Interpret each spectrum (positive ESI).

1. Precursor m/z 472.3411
major, >40%	85.028 [C4H5O2+], 472.342 [C29H46NO4+ precursor]
moderate, 10-40%	60.081, 93.070 [C7H9+], 67.055, 91.054 [C7H7+], 81.070 [C6H9+], 79.055 [C6H7+], 95.085 [C7H11+], 131.085 [C10H11+]
ID: C29H46NO4, [M]+: CAR 22:6 or an isomer (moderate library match). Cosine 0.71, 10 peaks. Observed at 389 s.

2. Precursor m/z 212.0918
major, >40%	166.086 [C9H12NO2+ (loss of CH2O2)], 124.076 [C7H10NO+ (loss of C3H4O3)], 212.092 [C10H14NO4+ precursor]
moderate, 10-40%	152.071 [C8H10NO2+ (loss of C2H4O2)], 184.097 [C9H14NO3+ (loss of CO)], 194.081 [C10H12NO3+ (loss of H2O)], 150.092 [C9H12NO+ (loss of CH2O3)], 138.091 [C8H12NO+ (loss of C2H2O3)]
minor, <10%	151.063, 55.018
ID: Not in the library, but it fragments like N-Benzyloxycarbonylglycine (O=C(O)CNC(=O)OCc1ccccc1) offset by +2.0157 = +H2. Likely C10H13NO4, observed as [M+H]+. The link is tentative. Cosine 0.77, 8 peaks. Observed at 178 s.

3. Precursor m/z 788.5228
major, >40%	184.073 [C5H15NO4P+]
moderate, 10-40%	185.077, 86.096 [C5H12N+], 164.008
minor, <10%	120.966, 124.999, 60.081, 309.303, 344.064, 224.759
ID: Level 4: C45H75NO8P+. Observed at 557 s.

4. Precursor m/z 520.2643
major, >40%	184.073, 104.107 [C5H14NO+], 146.981 [C2H5NaO4P+]
moderate, 10-40%	86.096 [C5H12N+], 313.273 [C19H37O3+], 433.231 [C19H39NaO7P+ (loss of C3H5NO2)], 460.250, 207.998 [C3H8NNaO6P+], 415.221 [C19H37NaO6P+], 120.966
ID: The ion is C22H44NNaO9P+. Confidence 0.91. Observed at 368 s.

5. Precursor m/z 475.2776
major, >40%	475.279 [C22H45NaO7P+ precursor], 134.982 [CH5NaO4P+], 90.977
moderate, 10-40%	341.305 [C21H41O3+]
minor, <10%	57.070 [C4H9+], 71.086 [C5H11+], 209.020, 56.066, 97.035
ID: Likely formula C22H45O7P ([M+Na]+, ion C22H45NaO7P+). Likely class: Glycerophospholipids. Confidence 0.96. Observed at 502 s.
Chance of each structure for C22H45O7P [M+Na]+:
CCCCCCCCCCCCCCCCCC(=O)OCC(O)COP(=O)(O)OC (60%)
CCCCCCCCCCCCCCCCCC(=O)OC(CO)COP(=O)(O)OC (in silico) (3%)
not listed (37%)

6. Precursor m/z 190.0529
major, >40%	144.048 [C6H10NOS+ (loss of CH2O2)], 190.053 [C7H12NO3S+ precursor], 59.050 [C3H7O+]
moderate, 10-40%	84.081 [C5H10N+], 130.086 [C6H12NO2+ (loss of COS)], 98.060 [C5H8NO+ (loss of C2H4O2S)], 60.081 [C3H10N+], 172.952
minor, <10%	112.021 [C5H6NS+ (loss of C2H6O3)], 132.011 [C4H6NO2S+ (loss of C3H6O)]
ID: The ion is C7H12NO3S+. Likely class: Carboxylic acids and derivatives. Confidence 0.98. Observed at 22 s.

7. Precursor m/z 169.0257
major, >40%	113.000 [CH6O4P+ (loss of C3H4O)]
moderate, 10-40%	128.950, 146.961, 169.026 [C4H10O5P+ precursor]
minor, <10%	57.034 [C3H5O+], 84.960, 88.968, 117.959, 118.967, 119.957
ID: Likely formula C4H9O5P ([M+H]+, ion C4H10O5P+). Confidence 0.91. Observed at 401 s.
Chance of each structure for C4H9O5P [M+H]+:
methyl oxiran-2-ylmethyl hydrogen phosphate, COP(=O)(O)OCC1CO1 (13%)
COP1(=O)OCC(O)CO1 (3%)
not listed (84%)

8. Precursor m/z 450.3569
major, >40%	85.028 [C4H5O2+], 450.357 [C27H48NO4+ precursor]
moderate, 10-40%	95.085 [C7H11+], 81.070 [C6H9+], 60.081 [C3H10N+], 67.055 [C5H7+]
minor, <10%	109.101 [C8H13+], 69.070 [C5H9+], 144.102 [C7H14NO2+], 123.116
ID: [M+H]+ of CAR 20:3, C27H47NO4 (rule-based lipid annotation). Observed at 405 s.

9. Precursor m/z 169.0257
major, >40%	113.000 [CH6O4P+ (loss of C3H4O)]
moderate, 10-40%	169.026 [C4H10O5P+ precursor], 128.951, 117.959, 146.961
minor, <10%	57.034 [C3H5O+], 118.967, 119.957, 135.970, 118.960
ID: Likely formula C4H9O5P ([M+H]+, ion C4H10O5P+). Confidence 0.91. Observed at 479 s.
Chance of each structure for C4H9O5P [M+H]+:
methyl oxiran-2-ylmethyl hydrogen phosphate, COP(=O)(O)OCC1CO1 (13%)
COP1(=O)OCC(O)CO1 (3%)
not listed (84%)

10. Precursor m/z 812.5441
major, >40%	184.073 [C5H15NO4P+]
moderate, 10-40%	185.077, 86.096 [C5H12N+]
minor, <10%	341.304 [C21H41O3+], 95.085 [C7H11+], 57.070 [C4H9+], 627.533 [C41H71O4+], 93.070, 91.054, 265.273
ID: Lipid PS 38:4 (C44H78NO10P, [M+H]+); chains and positions are not fixed. Confidence 0.91. Observed at 512 s.

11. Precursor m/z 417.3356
major, >40%	109.101 [C8H13+], 97.065 [C6H9O+], 417.336 [C27H45O3+ precursor]
moderate, 10-40%	109.065 [C7H9O+], 81.070 [C6H9+], 271.204 [C19H27O+], 145.122 [C8H17O2+], 273.221 [C19H29O+], 67.055 [C5H7+]
minor, <10%	127.112 [C8H15O+]
ID: The ion is C27H45O3+. Likely class: Steroids and steroid derivatives. Confidence 1.00. Observed at 425 s.

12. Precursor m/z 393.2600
major, >40%	155.010
moderate, 10-40%	98.984, 393.261 [C21H38NaO5+ precursor], 57.070 [C4H9+], 71.086 [C5H11+], 95.085 [C7H11+], 81.070 [C6H9+], 85.101 [C6H13+], 109.101 [C8H13+]
minor, <10%	83.086 [C6H11+]
ID: The ion is C21H38NaO5+. Another ion of the same compound would help confirm this. Confidence 0.93. Observed at 382 s.

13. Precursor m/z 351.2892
major, >40%	351.290 [C22H39O3+ precursor]
moderate, 10-40%	333.277 [C22H37O2+ (loss of H2O)], 107.085 [C8H11+]
minor, <10%	81.070 [C6H9+], 167.142 [C11H19O+], 121.100 [C9H13+], 163.148 [C12H19+], 275.169, 83.086 [C6H11+], 111.080 [C7H11O+]
ID: Ion formula probably C22H39O3+. Confidence 0.86. Observed at 512 s.
Chance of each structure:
3,4-Dimethyl-5-pentyl-2-furanundecanoic acid, CCCCCc1oc(CCCCCCCCCCC(=O)O)c(C)c1C as [M+H]+ (24%)
3-hydroxy undecanoic acid-C11:1, C=CCCCCCCCCC(=O)OC(CCCCCCCC)CC(=O)O as [M+H-H2O]+ (13%)
not listed (63%)

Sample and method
Organism or sample type: Mus musculus
Instrument: Q Exactive
Preparation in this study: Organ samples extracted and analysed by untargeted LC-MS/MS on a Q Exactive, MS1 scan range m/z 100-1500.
Sex: female
Data set: ABX 3D Mouse Plates 22-28
Tags: 3DMouse
MassIVE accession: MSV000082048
